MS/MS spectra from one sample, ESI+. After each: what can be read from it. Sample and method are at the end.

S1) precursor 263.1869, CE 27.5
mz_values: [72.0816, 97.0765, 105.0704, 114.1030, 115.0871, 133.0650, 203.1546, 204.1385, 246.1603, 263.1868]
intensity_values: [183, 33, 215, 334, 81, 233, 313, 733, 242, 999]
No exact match. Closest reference: C3:0 Agmatine, CCC(=O)NCCCCN=C(N)N ([M+H]+ 187.1553), shifted by +76.0313 (+C6H4). Formula C14H22N4O, [M+H]+. The link is tentative. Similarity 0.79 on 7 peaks.
Assigned peaks: 72.0816 C4H10N+ | 114.1030 C5H12N3+ | 115.0871 C5H11N2O+ | 203.1546 C13H19N2+ (CH4N2O lost) | 204.1385 C13H18NO+ (CH5N3 lost) | 246.1603 C14H20N3O+ (NH3 lost) | 263.1868 C14H23N4O+ precursor

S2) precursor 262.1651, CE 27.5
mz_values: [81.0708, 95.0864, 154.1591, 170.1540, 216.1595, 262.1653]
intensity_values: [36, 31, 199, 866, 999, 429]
Likely formula C12H23NO5 ([M+H]+, ion C12H24NO5+).
Assigned peaks: 154.1591 C10H20N+ | 170.1540 C10H20NO+ (C2H4O4 lost) | 216.1595 C11H22NO3+ (CH2O2 lost) | 262.1653 C12H24NO5+ precursor

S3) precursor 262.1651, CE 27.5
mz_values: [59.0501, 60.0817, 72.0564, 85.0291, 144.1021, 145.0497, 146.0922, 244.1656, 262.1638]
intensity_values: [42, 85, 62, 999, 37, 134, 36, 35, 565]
Fragments are those of a acylcarnitine. Mass fits CAR 5:0;O, C12H23NO5, as [M+H]+. The places of the oxygens and of any double bond are not determined.
Assigned peaks: 59.0501 C3H7O+ | 60.0817 C3H10N+ | 85.0291 C4H5O2+ | 145.0497 C6H9O4+ | 262.1638 C12H24NO5+ precursor

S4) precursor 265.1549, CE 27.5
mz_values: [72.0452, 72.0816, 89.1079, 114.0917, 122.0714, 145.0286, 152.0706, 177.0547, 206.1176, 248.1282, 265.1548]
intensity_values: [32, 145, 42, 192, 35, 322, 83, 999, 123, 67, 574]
Tentative: Feruloylputrescine (C14H20N2O3, [M+H]+), COc1cc(C=CC(=O)NCCCCN)ccc1O, or a close isomer. Belongs to Phenylpropanoids and polyketides / Cinnamic acids and derivatives. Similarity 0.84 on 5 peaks.
Assigned peaks: 72.0816 C4H10N+ | 89.1079 C4H13N2+ | 145.0286 C9H5O2+ | 177.0547 C10H9O3+ (C4H12N2 lost) | 248.1282 C14H18NO3+ (NH3 lost) | 265.1548 C14H21N2O3+ precursor

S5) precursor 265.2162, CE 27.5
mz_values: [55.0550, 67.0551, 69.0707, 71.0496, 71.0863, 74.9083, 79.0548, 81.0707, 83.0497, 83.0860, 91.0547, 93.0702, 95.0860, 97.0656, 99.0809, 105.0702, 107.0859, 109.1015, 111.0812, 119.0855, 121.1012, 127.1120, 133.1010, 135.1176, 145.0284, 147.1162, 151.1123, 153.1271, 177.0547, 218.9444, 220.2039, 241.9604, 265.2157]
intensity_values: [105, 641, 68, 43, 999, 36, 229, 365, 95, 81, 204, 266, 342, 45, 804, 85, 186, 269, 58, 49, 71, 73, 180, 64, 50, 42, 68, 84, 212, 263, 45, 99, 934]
The ion is C17H29O2+.
Assigned peaks: 55.0550 C4H7+ | 67.0551 C5H7+ | 69.0707 C5H9+ | 71.0496 C4H7O+ | 71.0863 C5H11+ | 79.0548 C6H7+ | 81.0707 C6H9+ | 83.0497 C5H7O+ | 83.0860 C6H11+ | 91.0547 C7H7+ | 93.0702 C7H9+ | 95.0860 C7H11+ | 97.0656 C6H9O+ | 99.0809 C6H11O+ | 105.0702 C8H9+ | 107.0859 C8H11+ | 109.1015 C8H13+ | 111.0812 C7H11O+ | 119.0855 C9H11+ | 121.1012 C9H13+ | 127.1120 C8H15O+ | 133.1010 C10H13+ | 135.1176 C10H15+ | 147.1162 C11H15+ | 151.1123 C10H15O+ | 153.1271 C10H17O+ | 265.2157 C17H29O2+ precursor

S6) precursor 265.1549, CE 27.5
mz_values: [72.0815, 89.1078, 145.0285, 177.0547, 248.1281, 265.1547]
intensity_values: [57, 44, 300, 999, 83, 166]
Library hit: Feruloylputrescine; C14H20N2O3; [M+H]+; COc1cc(C=CC(=O)NCCCCN)ccc1O. Compound class: Phenylpropanoids and polyketides > Cinnamic acids and derivatives. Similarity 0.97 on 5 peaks.
Assigned peaks: 72.0815 C4H10N+ from *CCCCN | 89.1078 C4H13N2+ from *NCCCCN | 145.0285 C9H5O2+ | 177.0547 C10H9O3+ feruloyl acylium | 248.1281 C14H18NO3+ (NH3 lost) | 265.1547 C14H21N2O3+ precursor

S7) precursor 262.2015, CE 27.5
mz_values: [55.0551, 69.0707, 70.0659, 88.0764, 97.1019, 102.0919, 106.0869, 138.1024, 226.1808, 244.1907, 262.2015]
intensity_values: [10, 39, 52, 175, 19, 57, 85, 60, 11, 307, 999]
Likely formula C13H27NO4 ([M+H]+, ion C13H28NO4+). Class: Fatty Acyls.
Assigned peaks: 69.0707 C5H9+ | 70.0659 C4H8N+ | 88.0764 C4H10NO+ | 97.1019 C7H13+ | 102.0919 C5H12NO+ | 106.0869 C4H12NO2+ | 244.1907 C13H26NO3+ (H2O lost) | 262.2015 C13H28NO4+ precursor
Candidates for C13H27NO4 [M+H]+, with the chance of each: O=C(O)CCCCCCCCN(CCO)CCO (in silico) (16%) | none of these (84%)

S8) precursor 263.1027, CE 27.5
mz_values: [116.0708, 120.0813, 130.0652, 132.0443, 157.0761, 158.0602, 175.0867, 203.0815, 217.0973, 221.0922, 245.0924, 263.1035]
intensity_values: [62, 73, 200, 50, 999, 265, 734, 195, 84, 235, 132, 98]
Likely formula C13H14N2O4 ([M+H]+, ion C13H15N2O4+). Class: Indoles and derivatives.
Assigned peaks: 116.0708 C5H10NO2+ | 120.0813 C8H10N+ | 130.0652 C9H8N+ | 132.0443 C8H6NO+ | 157.0761 C10H9N2+ | 158.0602 C10H8NO+ | 175.0867 C10H11N2O+ (C3H4O3 lost) | 203.0815 C11H11N2O2+ (C2H4O2 lost) | 217.0973 C12H13N2O2+ (CH2O2 lost) | 221.0922 C11H13N2O3+ (C2H2O lost) | 245.0924 C13H13N2O3+ (H2O lost) | 263.1035 C13H15N2O4+ precursor
Candidates for C13H14N2O4 [M+H]+, with the chance of each: CC(=O)N1C(C(=O)O)CC2(O)c3ccccc3NC12 (40%) | 2-acetamido-3-(2-oxo-1,3-dihydroindol-3-yl)propanoic acid, CC(=O)NC(CC1C(=O)Nc2ccccc21)C(=O)O (16%) | none of these (44%)

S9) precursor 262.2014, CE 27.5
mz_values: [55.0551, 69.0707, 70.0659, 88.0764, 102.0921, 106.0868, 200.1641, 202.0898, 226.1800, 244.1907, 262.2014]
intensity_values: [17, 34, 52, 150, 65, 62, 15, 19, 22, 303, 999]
Likely formula C13H27NO4 ([M+H]+, ion C13H28NO4+). Class: Fatty Acyls.
Assigned peaks: 55.0551 C4H7+ | 69.0707 C5H9+ | 70.0659 C4H8N+ | 88.0764 C4H10NO+ | 102.0921 C5H12NO+ | 106.0868 C4H12NO2+ | 200.1641 C11H22NO2+ (C2H6O2 lost) | 226.1800 C13H24NO2+ (2 H2O lost) | 244.1907 C13H26NO3+ (H2O lost) | 262.2014 C13H28NO4+ precursor
Candidates for C13H27NO4 [M+H]+, with the chance of each: O=C(O)CCCCCCCCN(CCO)CCO (in silico) (16%) | none of these (84%)

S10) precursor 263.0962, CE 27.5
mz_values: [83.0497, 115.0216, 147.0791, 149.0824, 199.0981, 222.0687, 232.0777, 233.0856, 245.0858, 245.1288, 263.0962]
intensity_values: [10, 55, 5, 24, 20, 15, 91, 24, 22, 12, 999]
C12H14N4OS, seen as [M+H]+; assigned to Thiochrome, CC1=C(CCO)SC2=Nc3nc(C)ncc3CN21. Class: Diazines.
Assigned peaks: 83.0497 C5H7O+ | 115.0216 C5H7OS+ | 149.0824 C7H9N4+ | 199.0981 C11H11N4+ (CH4OS lost) | 232.0777 C11H12N4S+• | 233.0856 C11H13N4S+ (CH2O lost) | 245.0858 C12H13N4S+ (H2O lost) | 263.0962 C12H15N4OS+ precursor
Candidates for C12H14N4OS [M+H]+, with the chance of each: Thiochrome, CC1=C(CCO)SC2=Nc3nc(C)ncc3CN21 (95%) | none of these (5%)

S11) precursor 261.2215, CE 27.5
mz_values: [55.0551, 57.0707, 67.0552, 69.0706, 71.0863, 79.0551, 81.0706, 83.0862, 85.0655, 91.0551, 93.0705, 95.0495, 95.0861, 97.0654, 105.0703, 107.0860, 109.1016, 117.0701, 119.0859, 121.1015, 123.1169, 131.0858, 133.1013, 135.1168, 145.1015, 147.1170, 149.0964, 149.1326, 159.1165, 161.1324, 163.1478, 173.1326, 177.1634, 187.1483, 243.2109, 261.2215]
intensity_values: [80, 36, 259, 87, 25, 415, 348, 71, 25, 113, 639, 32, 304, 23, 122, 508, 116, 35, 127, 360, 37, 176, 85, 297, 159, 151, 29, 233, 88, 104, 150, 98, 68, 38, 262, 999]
The ion is C18H29O+.
Assigned peaks: 55.0551 C4H7+ | 57.0707 C4H9+ | 67.0552 C5H7+ | 69.0706 C5H9+ | 79.0551 C6H7+ | 81.0706 C6H9+ | 83.0862 C6H11+ | 91.0551 C7H7+ | 93.0705 C7H9+ | 95.0495 C6H7O+ | 95.0861 C7H11+ | 105.0703 C8H9+ | 107.0860 C8H11+ | 109.1016 C8H13+ | 117.0701 C9H9+ | 119.0859 C9H11+ | 121.1015 C9H13+ | 123.1169 C9H15+ | 131.0858 C10H11+ | 133.1013 C10H13+ | 135.1168 C10H15+ | 145.1015 C11H13+ | 147.1170 C11H15+ | 149.0964 C10H13O+ | 149.1326 C11H17+ | 159.1165 C12H15+ | 161.1324 C12H17+ | 163.1478 C12H19+ (C6H10O lost) | 173.1326 C13H17+ (C5H12O lost) | 177.1634 C13H21+ (C5H8O lost) | 187.1483 C14H19+ (C4H10O lost) | 243.2109 C18H27+ (H2O lost) | 261.2215 C18H29O+ precursor

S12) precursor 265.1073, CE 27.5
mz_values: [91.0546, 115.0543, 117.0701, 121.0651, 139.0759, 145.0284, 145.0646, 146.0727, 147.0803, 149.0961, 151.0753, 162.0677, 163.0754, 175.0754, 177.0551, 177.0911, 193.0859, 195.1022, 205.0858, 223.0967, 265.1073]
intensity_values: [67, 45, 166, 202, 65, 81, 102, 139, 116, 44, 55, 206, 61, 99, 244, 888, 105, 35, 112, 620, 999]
The ion is C14H17O5+.
Assigned peaks: 91.0546 C7H7+ | 115.0543 C9H7+ | 117.0701 C9H9+ | 121.0651 C8H9O+ | 139.0759 C8H11O2+ | 145.0284 C9H5O2+ | 145.0646 C10H9O+ | 146.0727 C10H10O+• | 147.0803 C10H11O+ | 149.0961 C10H13O+ | 151.0753 C9H11O2+ | 162.0677 C10H10O2+• | 163.0754 C10H11O2+ | 175.0754 C11H11O2+ (C3H6O3 lost) | 177.0551 C10H9O3+ (C4H8O2 lost) | 177.0911 C11H13O2+ (C3H4O3 lost) | 193.0859 C11H13O3+ (C3H4O2 lost) | 205.0858 C12H13O3+ (C2H4O2 lost) | 223.0967 C12H15O4+ (C2H2O lost) | 265.1073 C14H17O5+ precursor

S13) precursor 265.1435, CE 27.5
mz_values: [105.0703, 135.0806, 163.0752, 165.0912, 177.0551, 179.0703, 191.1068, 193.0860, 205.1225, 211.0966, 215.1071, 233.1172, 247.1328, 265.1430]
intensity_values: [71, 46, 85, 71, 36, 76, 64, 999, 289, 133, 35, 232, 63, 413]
The ion is C15H21O4+.
Assigned peaks: 105.0703 C8H9+ | 135.0806 C9H11O+ | 163.0752 C10H11O2+ | 165.0912 C10H13O2+ | 179.0703 C10H11O3+ (C5H10O lost) | 191.1068 C12H15O2+ (C3H6O2 lost) | 193.0860 C11H13O3+ (C4H8O lost) | 205.1225 C13H17O2+ (C2H4O2 lost) | 211.0966 C11H15O4+ (C4H6 lost) | 233.1172 C14H17O3+ (CH4O lost) | 247.1328 C15H19O3+ (H2O lost) | 265.1430 C15H21O4+ precursor

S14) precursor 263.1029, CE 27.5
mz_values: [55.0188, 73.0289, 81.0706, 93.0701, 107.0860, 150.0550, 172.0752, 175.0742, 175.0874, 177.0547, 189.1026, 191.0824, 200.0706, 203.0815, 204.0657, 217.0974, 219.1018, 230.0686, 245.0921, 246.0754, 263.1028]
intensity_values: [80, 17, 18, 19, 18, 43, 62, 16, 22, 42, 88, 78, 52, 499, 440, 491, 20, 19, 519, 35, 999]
Likely formula C13H14N2O4 ([M+H]+, ion C13H15N2O4+).
Assigned peaks: 55.0188 C3H3O+ | 150.0550 C8H8NO2+ | 172.0752 C11H10NO+ (C2H5NO3 lost) | 175.0874 C10H11N2O+ (C3H4O3 lost) | 177.0547 C10H9O3+ (C3H6N2O lost) | 189.1026 C11H13N2O+ (C2H2O3 lost) | 191.0824 C10H11N2O2+ (C3H4O2 lost) | 200.0706 C12H10NO2+ (CH5NO2 lost) | 203.0815 C11H11N2O2+ (C2H4O2 lost) | 204.0657 C11H10NO3+ (C2H5NO lost) | 217.0974 C12H13N2O2+ (CH2O2 lost) | 245.0921 C13H13N2O3+ (H2O lost) | 263.1028 C13H15N2O4+ precursor

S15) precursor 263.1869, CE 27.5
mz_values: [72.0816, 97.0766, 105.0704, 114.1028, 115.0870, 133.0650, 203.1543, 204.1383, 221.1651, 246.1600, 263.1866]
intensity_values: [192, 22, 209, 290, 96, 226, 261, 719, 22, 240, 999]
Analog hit: C3:0 Agmatine | CCC(=O)NCCCCN=C(N)N | [M+H]+ | delta +76.0313 | +C6H4. Ion C14H23N4O+, neutral C14H22N4O. The formula is firmer than the structure. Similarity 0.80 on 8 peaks.
Assigned peaks: 72.0816 C4H10N+ | 114.1028 C5H12N3+ | 115.0870 C5H11N2O+ | 203.1543 C13H19N2+ (CH4N2O lost) | 204.1383 C13H18NO+ (CH5N3 lost) | 221.1651 C13H21N2O+ (CH2N2 lost) | 246.1600 C14H20N3O+ (NH3 lost) | 263.1866 C14H23N4O+ precursor

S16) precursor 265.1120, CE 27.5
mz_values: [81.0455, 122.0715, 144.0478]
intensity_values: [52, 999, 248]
The ion is C12H17N4OS+. Class: Diazines.
Assigned peaks: 81.0455 C4H5N2+ | 122.0715 C6H8N3+ | 144.0478 C6H10NOS+

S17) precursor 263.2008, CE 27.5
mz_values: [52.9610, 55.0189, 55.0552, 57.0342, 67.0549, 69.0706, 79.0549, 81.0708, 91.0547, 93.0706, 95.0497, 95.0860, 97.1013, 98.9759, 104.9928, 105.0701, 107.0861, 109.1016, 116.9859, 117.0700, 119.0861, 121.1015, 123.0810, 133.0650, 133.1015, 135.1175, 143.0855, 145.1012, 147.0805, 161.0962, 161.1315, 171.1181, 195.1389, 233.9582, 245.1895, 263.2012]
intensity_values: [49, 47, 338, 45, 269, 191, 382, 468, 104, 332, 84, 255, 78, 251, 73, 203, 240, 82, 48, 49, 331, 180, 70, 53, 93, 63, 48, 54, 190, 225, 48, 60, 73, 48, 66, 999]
The ion is C17H27O2+.
Assigned peaks: 55.0189 C3H3O+ | 55.0552 C4H7+ | 57.0342 C3H5O+ | 67.0549 C5H7+ | 69.0706 C5H9+ | 79.0549 C6H7+ | 81.0708 C6H9+ | 91.0547 C7H7+ | 93.0706 C7H9+ | 95.0497 C6H7O+ | 95.0860 C7H11+ | 97.1013 C7H13+ | 105.0701 C8H9+ | 107.0861 C8H11+ | 109.1016 C8H13+ | 117.0700 C9H9+ | 119.0861 C9H11+ | 121.1015 C9H13+ | 123.0810 C8H11O+ | 133.0650 C9H9O+ | 133.1015 C10H13+ | 135.1175 C10H15+ | 143.0855 C11H11+ | 145.1012 C11H13+ | 147.0805 C10H11O+ | 161.0962 C11H13O+ | 195.1389 C12H19O2+ (C5H8 lost) | 263.2012 C17H27O2+ precursor

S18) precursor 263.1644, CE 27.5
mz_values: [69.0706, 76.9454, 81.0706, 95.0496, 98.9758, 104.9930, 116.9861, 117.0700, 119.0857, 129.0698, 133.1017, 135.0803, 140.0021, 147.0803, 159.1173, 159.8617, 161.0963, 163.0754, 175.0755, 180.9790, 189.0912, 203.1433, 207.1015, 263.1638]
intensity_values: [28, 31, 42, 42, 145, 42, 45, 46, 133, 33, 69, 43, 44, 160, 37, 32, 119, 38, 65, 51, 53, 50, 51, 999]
The ion is C16H23O3+.
Assigned peaks: 69.0706 C5H9+ | 81.0706 C6H9+ | 95.0496 C6H7O+ | 117.0700 C9H9+ | 119.0857 C9H11+ | 129.0698 C10H9+ | 133.1017 C10H13+ | 135.0803 C9H11O+ | 147.0803 C10H11O+ | 159.1173 C12H15+ | 161.0963 C11H13O+ | 163.0754 C10H11O2+ | 175.0755 C11H11O2+ (C5H12O lost) | 189.0912 C12H13O2+ (C4H10O lost) | 203.1433 C14H19O+ (C2H4O2 lost) | 207.1015 C12H15O3+ (C4H8 lost) | 263.1638 C16H23O3+ precursor

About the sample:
Study organism: Selaginella moellendorffii
Acquired on: Q Exactive
Project: Reference metabolome of Selaginella moellendorffii, several tissues, redundant spectra removed
